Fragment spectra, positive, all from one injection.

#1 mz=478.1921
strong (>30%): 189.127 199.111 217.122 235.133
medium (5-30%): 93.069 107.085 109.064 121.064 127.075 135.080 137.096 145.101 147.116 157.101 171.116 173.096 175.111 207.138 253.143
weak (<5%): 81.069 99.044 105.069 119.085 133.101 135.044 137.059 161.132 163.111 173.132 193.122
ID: Tentative composition C20H32NO12+. Observed at 631 s.
Peak assignments: 93.069: C7H9+; 99.044: C5H7O2+; 107.085: C8H11+; 109.064: C7H9O+; 119.085: C9H11+; 121.064: C8H9O+; 127.075: C7H11O2+; 135.044: C8H7O2+; 135.080: C9H11O+; 137.096: C9H13O+; 145.101: C11H13+; 147.116: C11H15+; 157.101: C12H13+; 161.132: C12H17+; 171.116: C13H15+; 173.096: C12H13O+; 173.132: C13H17+; 175.111: C12H15O+; 189.127: C13H17O+; 193.122: C12H17O2+; 199.111: C14H15O+; 207.138: C13H19O2+; 217.122: C14H17O2+; 235.133: C14H19O3+; 253.143: C14H21O4+

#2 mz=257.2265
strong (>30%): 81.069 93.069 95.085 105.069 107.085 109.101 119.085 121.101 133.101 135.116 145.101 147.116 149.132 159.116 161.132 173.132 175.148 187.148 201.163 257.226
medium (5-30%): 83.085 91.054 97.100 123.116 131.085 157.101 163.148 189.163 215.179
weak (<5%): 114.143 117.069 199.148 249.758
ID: Composition C19H29+; not identified further. Likely class: Steroids and steroid derivatives. Observed at 643 s.
Peak assignments: 81.069: C6H9+ loss of C13H20; 83.085: C6H11+ loss of C13H18; 91.054: C7H7+ loss of C12H22; 93.069: C7H9+ loss of C12H20; 95.085: C7H11+ loss of C12H18; 97.100: C7H13+ loss of C12H16; 105.069: C8H9+ loss of C11H20; 107.085: C8H11+ loss of C11H18; 109.101: C8H13+ loss of C11H16; 117.069: C9H9+ loss of C10H20; 119.085: C9H11+ loss of C10H18; 121.101: C9H13+ loss of C10H16; 123.116: C9H15+ loss of C10H14; 131.085: C10H11+ loss of C9H18; 133.101: C10H13+ loss of C9H16; 135.116: C10H15+ loss of C9H14; 145.101: C11H13+ loss of C8H16; 147.116: C11H15+ loss of C8H14; 149.132: C11H17+ loss of C8H12; 157.101: C12H13+ loss of C7H16; 159.116: C12H15+ loss of C7H14; 161.132: C12H17+ loss of C7H12; 163.148: C12H19+ loss of C7H10; 173.132: C13H17+ loss of C6H12; 175.148: C13H19+ loss of C6H10; 187.148: C14H19+ loss of C5H10; 189.163: C14H21+ loss of C5H8; 199.148: C15H19+ loss of C4H10; 201.163: C15H21+ loss of C4H8; 215.179: C16H23+ loss of C3H6; 257.226: C19H29+ precursor

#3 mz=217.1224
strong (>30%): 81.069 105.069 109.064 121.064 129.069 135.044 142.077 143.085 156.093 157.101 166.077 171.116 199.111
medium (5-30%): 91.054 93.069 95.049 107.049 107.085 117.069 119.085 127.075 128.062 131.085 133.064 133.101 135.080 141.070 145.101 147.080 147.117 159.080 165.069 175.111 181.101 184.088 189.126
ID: Composition C14H17O2+; not identified further. Observed at 633 s.
Peak assignments: 81.069: C6H9+ loss of C8H8O2; 91.054: C7H7+ loss of C7H10O2; 93.069: C7H9+ loss of C7H8O2; 95.049: C6H7O+ loss of C8H10O; 105.069: C8H9+ loss of C6H8O2; 107.049: C7H7O+ loss of C7H10O; 107.085: C8H11+ loss of C6H6O2; 109.064: C7H9O+ loss of C7H8O; 117.069: C9H9+ loss of C5H8O2; 119.085: C9H11+ loss of C5H6O2; 121.064: C8H9O+ loss of C6H8O; 127.075: C7H11O2+ loss of C7H6; 128.062: C10H8+•; 129.069: C10H9+ loss of C4H8O2; 131.085: C10H11+ loss of C4H6O2; 133.064: C9H9O+ loss of C5H8O; 133.101: C10H13+ loss of C4H4O2; 135.044: C8H7O2+ loss of C6H10; 135.080: C9H11O+ loss of C5H6O; 141.070: C11H9+ loss of C3H8O2; 142.077: C11H10+•; 143.085: C11H11+ loss of C3H6O2; 145.101: C11H13+ loss of C3H4O2; 147.080: C10H11O+ loss of C4H6O; 147.117: C11H15+ loss of C3H2O2; 156.093: C12H12+•; 157.101: C12H13+ loss of C2H4O2; 159.080: C11H11O+ loss of C3H6O; 165.069: C13H9+ loss of CH8O2; 166.077: C13H10+•; 171.116: C13H15+ loss of CH2O2; 175.111: C12H15O+ loss of C2H2O; 181.101: C14H13+ loss of 2 H2O; 184.088: C13H12O+•; 189.126: C13H17O+ loss of CO; 199.111: C14H15O+ loss of H2O

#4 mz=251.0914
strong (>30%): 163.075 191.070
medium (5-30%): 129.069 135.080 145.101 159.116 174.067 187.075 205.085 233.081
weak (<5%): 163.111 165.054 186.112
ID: C13H15O5+; most likely C13H14O5 as [M+H]+. No structure assigned. Observed at 640 s.
Peak assignments: 129.069: C10H9+ loss of C3H6O5; 135.080: C9H11O+ loss of C4H4O4; 145.101: C11H13+ loss of C2H2O5; 163.075: C10H11O2+ loss of C3H4O3; 163.111: C11H15O+ loss of C2O4; 165.054: C9H9O3+ loss of C4H6O2; 187.075: C12H11O2+ loss of CH2O2 + H2O; 191.070: C11H11O3+ loss of C2H4O2; 205.085: C12H13O3+ loss of CH2O2; 233.081: C13H13O4+ loss of H2O

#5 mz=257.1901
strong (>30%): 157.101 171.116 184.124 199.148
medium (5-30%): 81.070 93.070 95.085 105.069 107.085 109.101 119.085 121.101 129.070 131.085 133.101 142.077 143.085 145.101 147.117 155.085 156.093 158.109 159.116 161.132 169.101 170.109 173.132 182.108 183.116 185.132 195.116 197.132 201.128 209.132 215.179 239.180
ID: Composition C18H25O+; not identified further. Observed at 630 s.
Peak assignments: 81.070: C6H9+ loss of C12H16O; 93.070: C7H9+ loss of C11H16O; 95.085: C7H11+ loss of C11H14O; 105.069: C8H9+ loss of C10H16O; 107.085: C8H11+ loss of C10H14O; 109.101: C8H13+ loss of C10H12O; 119.085: C9H11+ loss of C9H14O; 121.101: C9H13+ loss of C9H12O; 129.070: C10H9+ loss of C8H16O; 131.085: C10H11+ loss of C8H14O; 133.101: C10H13+ loss of C8H12O; 142.077: C11H10+•; 143.085: C11H11+ loss of C7H14O; 145.101: C11H13+ loss of C7H12O; 147.117: C11H15+ loss of C7H10O; 155.085: C12H11+ loss of C6H14O; 156.093: C12H12+•; 157.101: C12H13+ loss of C6H12O; 159.116: C12H15+ loss of C6H10O; 161.132: C12H17+ loss of C6H8O; 169.101: C13H13+ loss of C5H12O; 170.109: C13H14+•; 171.116: C13H15+ loss of C5H10O; 173.132: C13H17+ loss of C5H8O; 183.116: C14H15+ loss of C4H10O; 184.124: C14H16+•; 185.132: C14H17+ loss of C4H8O; 195.116: C15H15+ loss of C3H10O; 197.132: C15H17+ loss of C3H8O; 199.148: C15H19+ loss of C3H6O; 209.132: C16H17+ loss of C2H8O; 215.179: C16H23+ loss of C2H2O

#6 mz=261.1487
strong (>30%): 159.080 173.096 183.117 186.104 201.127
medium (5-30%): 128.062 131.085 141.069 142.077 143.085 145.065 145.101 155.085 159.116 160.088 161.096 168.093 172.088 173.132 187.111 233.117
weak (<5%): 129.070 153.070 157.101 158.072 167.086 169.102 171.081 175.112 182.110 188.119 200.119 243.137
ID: Composition C16H21O3+; not identified further. Observed at 640 s.
Peak assignments: 131.085: C10H11+ loss of C6H10O3; 141.069: C11H9+ loss of C5H12O3; 143.085: C11H11+ loss of C5H10O3; 145.065: C10H9O+ loss of C6H12O2; 145.101: C11H13+ loss of C5H8O3; 155.085: C12H11+ loss of C4H10O3; 159.080: C11H11O+ loss of C5H10O2; 159.116: C12H15+ loss of C4H6O3; 161.096: C11H13O+ loss of C5H8O2; 167.086: C13H11+ loss of C3H10O3; 168.093: C13H12+•; 172.088: C12H12O+•; 173.096: C12H13O+ loss of C4H8O2; 173.132: C13H17+ loss of C3H4O3; 183.117: C14H15+ loss of C2H6O3; 186.104: C13H14O+•; 187.111: C13H15O+ loss of C3H6O2; 201.127: C14H17O+ loss of C2H4O2; 243.137: C16H19O2+ loss of H2O

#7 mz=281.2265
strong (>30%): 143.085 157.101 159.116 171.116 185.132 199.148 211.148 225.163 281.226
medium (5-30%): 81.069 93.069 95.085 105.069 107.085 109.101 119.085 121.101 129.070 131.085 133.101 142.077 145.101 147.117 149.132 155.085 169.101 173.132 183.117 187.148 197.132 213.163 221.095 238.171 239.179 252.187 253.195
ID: Composition C21H29+; not identified further. Observed at 634 s.
Peak assignments: 81.069: C6H9+; 93.069: C7H9+ loss of C14H20; 95.085: C7H11+ loss of C14H18; 105.069: C8H9+ loss of C13H20; 107.085: C8H11+ loss of C13H18; 109.101: C8H13+ loss of C13H16; 119.085: C9H11+ loss of C12H18; 121.101: C9H13+ loss of C12H16; 129.070: C10H9+ loss of C11H20; 131.085: C10H11+ loss of C11H18; 133.101: C10H13+ loss of C11H16; 143.085: C11H11+ loss of C10H18; 145.101: C11H13+ loss of C10H16; 147.117: C11H15+ loss of C10H14; 149.132: C11H17+ loss of C10H12; 155.085: C12H11+ loss of C9H18; 157.101: C12H13+ loss of C9H16; 159.116: C12H15+ loss of C9H14; 169.101: C13H13+ loss of C8H16; 171.116: C13H15+ loss of C8H14; 173.132: C13H17+ loss of C8H12; 183.117: C14H15+ loss of C7H14; 185.132: C14H17+ loss of C7H12; 187.148: C14H19+ loss of C7H10; 197.132: C15H17+ loss of C6H12; 199.148: C15H19+ loss of C6H10; 211.148: C16H19+ loss of C5H10; 213.163: C16H21+ loss of C5H8; 225.163: C17H21+ loss of C4H8; 239.179: C18H23+ loss of C3H6; 253.195: C19H25+ loss of C2H4; 281.226: C21H29+ precursor

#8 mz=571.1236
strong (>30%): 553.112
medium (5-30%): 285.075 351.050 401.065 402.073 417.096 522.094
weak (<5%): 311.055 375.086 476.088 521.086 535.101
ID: C31H23O11+; most likely C31H22O11 as [M+H]+. No structure assigned. Observed at 647 s.
Peak assignments: 285.075: C16H13O5+; 351.050: C19H11O7+; 417.096: C24H17O7+ loss of C7H6O4; 521.086: C30H17O9+ loss of CH6O2; 535.101: C31H19O9+ loss of 2 H2O; 553.112: C31H21O10+ loss of H2O

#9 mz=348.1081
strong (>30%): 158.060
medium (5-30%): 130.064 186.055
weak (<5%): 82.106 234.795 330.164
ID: Composition C17H18NO7+; not identified further. Observed at 630 s.
Peak assignments: 130.064: C9H8N+; 158.060: C10H8NO+ loss of C7H10O6

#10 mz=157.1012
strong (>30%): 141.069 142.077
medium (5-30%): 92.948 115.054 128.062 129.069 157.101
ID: Composition C12H13+; not identified further. Observed at 634 s.
Peak assignments: 115.054: C9H7+ loss of C3H6; 129.069: C10H9+ loss of C2H4; 141.069: C11H9+ loss of CH4; 142.077: C11H10+•; 157.101: C12H13+ precursor

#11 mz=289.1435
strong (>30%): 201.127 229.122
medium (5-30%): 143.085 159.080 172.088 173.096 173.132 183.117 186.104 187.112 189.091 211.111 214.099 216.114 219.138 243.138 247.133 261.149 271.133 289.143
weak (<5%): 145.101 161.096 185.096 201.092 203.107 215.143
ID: Composition C17H21O4+; not identified further. Observed at 639 s.
Peak assignments: 143.085: C11H11+ loss of C6H10O4; 159.080: C11H11O+ loss of C6H10O3; 173.096: C12H13O+ loss of C5H8O3; 173.132: C13H17+ loss of C4H4O4; 183.117: C14H15+ loss of C3H6O4; 187.112: C13H15O+ loss of C4H6O3; 189.091: C12H13O2+ loss of C5H8O2; 201.127: C14H17O+ loss of C3H4O3; 211.111: C15H15O+ loss of C2H6O3; 214.099: C14H14O2+•; 215.143: C15H19O+ loss of C2H2O3; 219.138: C14H19O2+ loss of C3H2O2; 229.122: C15H17O2+ loss of C2H4O2; 247.133: C15H19O3+ loss of C2H2O; 261.149: C16H21O3+ loss of CO; 271.133: C17H19O3+ loss of H2O; 289.143: C17H21O4+ precursor

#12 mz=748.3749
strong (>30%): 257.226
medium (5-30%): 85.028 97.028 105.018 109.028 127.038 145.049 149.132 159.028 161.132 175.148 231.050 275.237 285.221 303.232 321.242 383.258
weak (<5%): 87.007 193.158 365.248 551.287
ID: C35H58NO16+; most likely C35H54O16 as [M+NH4]+. No structure assigned. Observed at 644 s.
Peak assignments: 85.028: C4H5O2+; 87.007: C3H3O3+; 97.028: C5H5O2+; 105.018: C3H5O4+; 109.028: C6H5O2+; 127.038: C6H7O3+; 145.049: C6H9O4+; 149.132: C11H17+; 159.028: C6H7O5+; 161.132: C12H17+; 175.148: C13H19+; 231.050: C9H11O7+; 257.226: C19H29+; 285.221: C20H29O+; 383.258: C25H35O3+

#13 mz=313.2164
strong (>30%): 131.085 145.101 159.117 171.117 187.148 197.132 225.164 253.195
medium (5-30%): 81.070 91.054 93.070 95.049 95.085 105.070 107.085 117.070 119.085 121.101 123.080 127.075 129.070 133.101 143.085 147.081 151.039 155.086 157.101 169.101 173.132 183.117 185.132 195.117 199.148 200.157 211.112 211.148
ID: Composition C21H29O2+; not identified further. Observed at 631 s.
Peak assignments: 81.070: C6H9+; 91.054: C7H7+; 93.070: C7H9+; 95.049: C6H7O+; 95.085: C7H11+; 105.070: C8H9+; 107.085: C8H11+; 117.070: C9H9+ loss of C12H20O2; 119.085: C9H11+ loss of C12H18O2; 121.101: C9H13+ loss of C12H16O2; 123.080: C8H11O+ loss of C13H18O; 127.075: C7H11O2+ loss of C14H18; 129.070: C10H9+ loss of C11H20O2; 131.085: C10H11+ loss of C11H18O2; 133.101: C10H13+ loss of C11H16O2; 143.085: C11H11+ loss of C10H18O2; 145.101: C11H13+ loss of C10H16O2; 147.081: C10H11O+ loss of C11H18O; 155.086: C12H11+ loss of C9H18O2; 157.101: C12H13+ loss of C9H16O2; 159.117: C12H15+ loss of C9H14O2; 169.101: C13H13+ loss of C8H16O2; 171.117: C13H15+ loss of C8H14O2; 173.132: C13H17+ loss of C8H12O2; 183.117: C14H15+ loss of C7H14O2; 185.132: C14H17+ loss of C7H12O2; 187.148: C14H19+ loss of C7H10O2; 195.117: C15H15+ loss of C6H14O2; 197.132: C15H17+ loss of C6H12O2; 199.148: C15H19+ loss of C6H10O2; 211.112: C15H15O+ loss of C6H14O; 211.148: C16H19+ loss of C5H10O2; 225.164: C17H21+ loss of C4H8O2; 253.195: C19H25+ loss of C2H4O2

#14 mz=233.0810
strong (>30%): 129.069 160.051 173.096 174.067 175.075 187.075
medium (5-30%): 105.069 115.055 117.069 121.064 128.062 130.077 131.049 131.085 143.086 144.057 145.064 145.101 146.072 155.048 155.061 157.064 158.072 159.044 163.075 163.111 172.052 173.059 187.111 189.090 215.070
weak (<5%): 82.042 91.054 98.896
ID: Composition C13H13O4+; not identified further. Observed at 642 s.
Peak assignments: 91.054: C7H7+ loss of C6H6O4; 105.069: C8H9+ loss of C5H4O4; 115.055: C9H7+ loss of C4H6O4; 117.069: C9H9+ loss of C4H4O4; 121.064: C8H9O+ loss of C5H4O3; 128.062: C10H8+•; 129.069: C10H9+ loss of C3H4O4; 131.049: C9H7O+ loss of C4H6O3; 131.085: C10H11+ loss of C3H2O4; 143.086: C11H11+ loss of C2H2O4; 145.064: C10H9O+ loss of C3H4O3; 145.101: C11H13+ loss of C2O4; 146.072: C10H10O+•; 155.048: C11H7O+ loss of C2H6O3; 157.064: C11H9O+ loss of C2H4O3; 158.072: C11H10O+•; 159.044: C10H7O2+ loss of C3H6O2; 160.051: C10H8O2+•; 163.075: C10H11O2+ loss of C3H2O2; 172.052: C11H8O2+•; 173.059: C11H9O2+ loss of C2H4O2; 174.067: C11H10O2+•; 175.075: C11H11O2+ loss of C2H2O2; 187.075: C12H11O2+ loss of CH2O2; 189.090: C12H13O2+ loss of CO2; 215.070: C13H11O3+ loss of H2O

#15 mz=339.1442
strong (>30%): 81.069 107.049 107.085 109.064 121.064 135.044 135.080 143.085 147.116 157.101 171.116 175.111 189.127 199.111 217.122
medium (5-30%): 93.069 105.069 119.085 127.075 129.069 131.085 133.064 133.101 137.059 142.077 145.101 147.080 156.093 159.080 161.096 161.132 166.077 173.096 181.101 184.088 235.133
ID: Level 3: related to the [M+H-H2O]+ ion of 7,8-Dihydroxy calonectrin, CC(=O)OCC12C(C=C(C)C(O)C1O)OC1C(OC(C)=O)CC2(C)C12CO2, with -C2H2 (-26.0157 Da). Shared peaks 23, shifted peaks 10. That gives C17H23O7+. The link is tentative. Observed at 633 s.
Peak assignments: 81.069: C6H9+; 93.069: C7H9+; 105.069: C8H9+; 107.049: C7H7O+; 107.085: C8H11+; 109.064: C7H9O+; 119.085: C9H11+; 121.064: C8H9O+; 127.075: C7H11O2+; 129.069: C10H9+; 131.085: C10H11+; 133.064: C9H9O+; 133.101: C10H13+; 135.080: C9H11O+; 137.059: C8H9O2+; 143.085: C11H11+ loss of C6H12O7; 145.101: C11H13+ loss of C6H10O7; 147.080: C10H11O+ loss of C7H12O6; 147.116: C11H15+ loss of C6H8O7; 156.093: C12H12+•; 157.101: C12H13+ loss of C5H10O7; 159.080: C11H11O+ loss of C6H12O6; 161.096: C11H13O+ loss of C6H10O6; 171.116: C13H15+ loss of C4H8O7; 173.096: C12H13O+ loss of C5H10O6; 175.111: C12H15O+ loss of C5H8O6; 181.101: C14H13+ loss of C3H10O7; 189.127: C13H17O+ loss of C4H6O6; 199.111: C14H15O+ loss of C3H8O6; 217.122: C14H17O2+ loss of C3H6O5

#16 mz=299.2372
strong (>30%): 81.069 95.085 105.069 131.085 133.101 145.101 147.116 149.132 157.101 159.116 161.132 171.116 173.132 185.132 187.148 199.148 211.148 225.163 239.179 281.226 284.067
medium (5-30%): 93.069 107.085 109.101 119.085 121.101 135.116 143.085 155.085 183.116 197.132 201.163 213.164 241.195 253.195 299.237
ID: Composition C21H31O+; not identified further. Observed at 635 s.
Candidates, with the chance of each: 5beta-pregnan-3,20-dione, CC(=O)C1CCC2C3CCC4CC(=O)CCC4(C)C3CCC12C as [M+H-H2O]+ (46%); CC(=O)C1CCC2C3C=CC4=CCCCC4(C)C3CCC12C as [M+H]+ (11%); none of these (43%)
Peak assignments: 81.069: C6H9+; 93.069: C7H9+; 95.085: C7H11+; 105.069: C8H9+ loss of C13H22O; 107.085: C8H11+ loss of C13H20O; 109.101: C8H13+ loss of C13H18O; 119.085: C9H11+ loss of C12H20O; 121.101: C9H13+ loss of C12H18O; 131.085: C10H11+ loss of C11H20O; 133.101: C10H13+ loss of C11H18O; 135.116: C10H15+ loss of C11H16O; 143.085: C11H11+ loss of C10H20O; 145.101: C11H13+ loss of C10H18O; 147.116: C11H15+ loss of C10H16O; 149.132: C11H17+ loss of C10H14O; 155.085: C12H11+ loss of C9H20O; 157.101: C12H13+ loss of C9H18O; 159.116: C12H15+ loss of C9H16O; 161.132: C12H17+ loss of C9H14O; 171.116: C13H15+ loss of C8H16O; 173.132: C13H17+ loss of C8H14O; 183.116: C14H15+ loss of C7H16O; 185.132: C14H17+ loss of C7H14O; 187.148: C14H19+ loss of C7H12O; 197.132: C15H17+ loss of C6H14O; 199.148: C15H19+ loss of C6H12O; 201.163: C15H21+ loss of C6H10O; 211.148: C16H19+ loss of C5H12O; 225.163: C17H21+ loss of C4H10O; 239.179: C18H23+ loss of C3H8O; 241.195: C18H25+ loss of C3H6O; 253.195: C19H25+ loss of C2H6O; 281.226: C21H29+ loss of H2O; 299.237: C21H31O+ precursor

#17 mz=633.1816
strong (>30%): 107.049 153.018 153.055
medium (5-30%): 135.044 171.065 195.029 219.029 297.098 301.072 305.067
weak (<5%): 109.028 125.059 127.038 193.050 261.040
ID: Composition C30H33O15+; not identified further. Observed at 635 s.
Peak assignments: 107.049: C7H7O+; 125.059: C7H9O2+; 135.044: C8H7O2+; 153.018: C7H5O4+; 153.055: C8H9O3+; 171.065: C8H11O4+; 195.029: C9H7O5+; 219.029: C11H7O5+

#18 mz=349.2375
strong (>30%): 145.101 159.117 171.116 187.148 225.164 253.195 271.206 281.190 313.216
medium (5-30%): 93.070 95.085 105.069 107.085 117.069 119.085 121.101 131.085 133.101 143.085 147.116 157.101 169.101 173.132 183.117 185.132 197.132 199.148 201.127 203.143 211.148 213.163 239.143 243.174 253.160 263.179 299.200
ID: Composition C21H33O4+; not identified further. Observed at 632 s.
Peak assignments: 93.070: C7H9+; 95.085: C7H11+; 105.069: C8H9+; 107.085: C8H11+; 117.069: C9H9+; 119.085: C9H11+; 121.101: C9H13+; 131.085: C10H11+; 133.101: C10H13+; 143.085: C11H11+; 145.101: C11H13+; 147.116: C11H15+; 157.101: C12H13+ loss of C9H20O4; 159.117: C12H15+ loss of C9H18O4; 169.101: C13H13+ loss of C8H20O4; 171.116: C13H15+ loss of C8H18O4; 173.132: C13H17+ loss of C8H16O4; 183.117: C14H15+ loss of C7H18O4; 185.132: C14H17+ loss of C7H16O4; 187.148: C14H19+ loss of C7H14O4; 199.148: C15H19+ loss of C6H14O4; 201.127: C14H17O+ loss of C7H16O3; 203.143: C14H19O+ loss of C7H14O3; 213.163: C16H21+ loss of C5H12O4; 243.174: C17H23O+ loss of C4H10O3; 253.195: C19H25+ loss of C2H8O4; 263.179: C20H23+ loss of CH10O4; 271.206: C19H27O+ loss of C2H6O3; 281.190: C20H25O+ loss of CH8O3; 299.200: C20H27O2+ loss of CH6O2

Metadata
Sample origin: Sorghum bicolor
Acquired on: Orbitrap Fusion
Run details: material: root; strain: accession PI29; method: HSS T3 reversed-phase LC, positive ESI, Orbitrap Fusion
Dataset: Sorghum Root Metabolomics
Keywords: Sorghum, root, plant
Repository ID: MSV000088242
